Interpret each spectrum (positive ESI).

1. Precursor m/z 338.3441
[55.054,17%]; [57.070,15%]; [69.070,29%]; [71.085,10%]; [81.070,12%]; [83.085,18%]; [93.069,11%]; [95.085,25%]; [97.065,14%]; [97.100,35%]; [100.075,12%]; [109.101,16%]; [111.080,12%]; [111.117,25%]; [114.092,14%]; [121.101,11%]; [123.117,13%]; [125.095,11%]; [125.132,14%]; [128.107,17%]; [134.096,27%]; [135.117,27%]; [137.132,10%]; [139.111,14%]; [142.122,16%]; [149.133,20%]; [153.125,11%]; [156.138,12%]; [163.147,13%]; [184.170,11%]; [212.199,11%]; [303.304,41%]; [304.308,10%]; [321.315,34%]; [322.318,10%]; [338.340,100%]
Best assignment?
Ion C22H44NO+, likely [M+H]+ of C22H43NO; structure open. Class: Fatty Acyls. Retention 10.9 min.
Assigned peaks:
- 55.054: C4H7+
- 57.070: C4H9+
- 69.070: C5H9+
- 71.085: C5H11+
- 81.070: C6H9+
- 83.085: C6H11+
- 93.069: C7H9+
- 95.085: C7H11+
- 97.065: C6H9O+
- 97.100: C7H13+
- 100.075: C5H10NO+
- 109.101: C8H13+
- 111.080: C7H11O+
- 111.117: C8H15+
- 114.092: C6H12NO+
- 121.101: C9H13+
- 123.117: C9H15+
- 125.095: C8H13O+
- 125.132: C9H17+
- 128.107: C7H14NO+
- 135.117: C10H15+
- 137.132: C10H17+
- 139.111: C9H15O+
- 142.122: C8H16NO+
- 149.133: C11H17+
- 156.138: C9H18NO+
- 163.147: C12H19+
- 184.170: C11H22NO+
- 303.304: C22H39+ (H2O + NH3 lost)
- 321.315: C22H41O+ (NH3 lost)
- 338.340: precursor

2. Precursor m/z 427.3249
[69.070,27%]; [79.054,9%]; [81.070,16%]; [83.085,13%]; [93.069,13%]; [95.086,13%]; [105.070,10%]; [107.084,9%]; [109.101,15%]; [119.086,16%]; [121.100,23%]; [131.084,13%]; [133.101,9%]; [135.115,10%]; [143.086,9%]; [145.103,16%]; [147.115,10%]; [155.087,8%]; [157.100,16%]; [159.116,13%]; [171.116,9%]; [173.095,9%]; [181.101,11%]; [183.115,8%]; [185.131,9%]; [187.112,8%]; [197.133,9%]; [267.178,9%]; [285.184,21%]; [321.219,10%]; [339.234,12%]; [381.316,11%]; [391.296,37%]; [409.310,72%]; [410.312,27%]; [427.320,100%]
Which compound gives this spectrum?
Composition C28H43O3+; not identified further. Class: Steroids and steroid derivatives. Retention 10.7 min.
Assigned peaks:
- 69.070: C5H9+
- 79.054: C6H7+
- 81.070: C6H9+
- 83.085: C6H11+
- 93.069: C7H9+
- 95.086: C7H11+
- 105.070: C8H9+
- 109.101: C8H13+
- 119.086: C9H11+
- 121.100: C9H13+
- 133.101: C10H13+
- 143.086: C11H11+
- 157.100: C12H13+
- 159.116: C12H15+
- 171.116: C13H15+
- 173.095: C12H13O+
- 181.101: C14H13+
- 185.131: C14H17+
- 187.112: C13H15O+
- 197.133: C15H17+
- 285.184: C19H25O2+
- 339.234: C23H31O2+ (C5H12O lost)
- 381.316: C27H41O+ (CH2O2 lost)
- 409.310: C28H41O2+ (H2O lost)
- 427.320: precursor

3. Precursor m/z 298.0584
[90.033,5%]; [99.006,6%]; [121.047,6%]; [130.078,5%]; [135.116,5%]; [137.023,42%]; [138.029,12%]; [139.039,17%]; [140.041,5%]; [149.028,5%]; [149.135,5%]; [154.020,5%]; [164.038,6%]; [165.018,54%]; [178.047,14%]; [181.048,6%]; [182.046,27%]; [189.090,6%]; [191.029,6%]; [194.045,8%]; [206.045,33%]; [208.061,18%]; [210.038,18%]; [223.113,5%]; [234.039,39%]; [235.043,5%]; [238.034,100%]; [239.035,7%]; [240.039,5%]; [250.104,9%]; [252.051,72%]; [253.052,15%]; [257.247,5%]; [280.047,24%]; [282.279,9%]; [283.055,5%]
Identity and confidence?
Composition C12H12NO8+; not identified further. Class: Carboxylic acids and derivatives. Retention 11.1 min.
Assigned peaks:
- 90.033: C6H4N+
- 99.006: C4H3O3+
- 137.023: C7H5O3+
- 139.039: C7H7O3+
- 165.018: C8H5O4+
- 182.046: C8H8NO4+
- 194.045: C9H8NO4+
- 206.045: C10H8NO4+ (C2H4O4 lost)
- 208.061: C10H10NO4+ (C2H2O4 lost)
- 210.038: C9H8NO5+ (C3H4O3 lost)
- 234.039: C11H8NO5+ (CH2O2 + H2O lost)
- 238.034: C10H8NO6+ (C2H4O2 lost)
- 252.051: C11H10NO6+ (CH2O2 lost)

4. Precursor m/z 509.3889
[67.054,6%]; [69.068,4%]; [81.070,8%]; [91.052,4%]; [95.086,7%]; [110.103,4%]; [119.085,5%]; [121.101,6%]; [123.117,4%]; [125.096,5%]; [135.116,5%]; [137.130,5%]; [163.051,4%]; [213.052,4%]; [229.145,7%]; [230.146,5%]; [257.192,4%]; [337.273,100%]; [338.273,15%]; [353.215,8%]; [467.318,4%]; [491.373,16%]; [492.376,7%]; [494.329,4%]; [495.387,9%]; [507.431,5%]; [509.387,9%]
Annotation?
Composition C30H53O6+; not identified further. Retention 10.9 min.
Assigned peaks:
- 67.054: C5H7+
- 81.070: C6H9+
- 95.086: C7H11+
- 119.085: C9H11+
- 121.101: C9H13+
- 123.117: C9H15+
- 125.096: C8H13O+
- 135.116: C10H15+
- 337.273: C21H37O3+
- 491.373: C30H51O5+ (H2O lost)
- 509.387: precursor

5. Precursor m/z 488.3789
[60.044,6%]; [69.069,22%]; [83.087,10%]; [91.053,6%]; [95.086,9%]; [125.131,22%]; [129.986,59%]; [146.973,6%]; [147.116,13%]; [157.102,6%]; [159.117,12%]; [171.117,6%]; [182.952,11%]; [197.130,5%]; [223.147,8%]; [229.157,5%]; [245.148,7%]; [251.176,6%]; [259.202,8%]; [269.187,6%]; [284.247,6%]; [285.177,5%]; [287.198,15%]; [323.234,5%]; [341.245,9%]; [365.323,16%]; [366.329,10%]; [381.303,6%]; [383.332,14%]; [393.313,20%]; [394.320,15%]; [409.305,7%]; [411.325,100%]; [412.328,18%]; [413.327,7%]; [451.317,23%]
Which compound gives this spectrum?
Ion C30H50NO4+, likely [M+NH4]+ of C30H46O4; structure open. Retention 11.6 min.
Assigned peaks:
- 69.069: C5H9+
- 95.086: C7H11+
- 125.131: C9H17+
- 147.116: C11H15+
- 159.117: C12H15+
- 171.117: C13H15+
- 223.147: C17H19+
- 341.245: C23H33O2+
- 383.332: C27H43O+
- 393.313: C28H41O+ (C2H9NO3 lost)
- 394.320: C28H42O+•
- 411.325: C28H43O2+ (C2H7NO2 lost)

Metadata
Sample origin: Stachybotrys
Instrument: Xevo G2 Q-Tof
Title: Stachybotrys at
Keywords: spirolactans
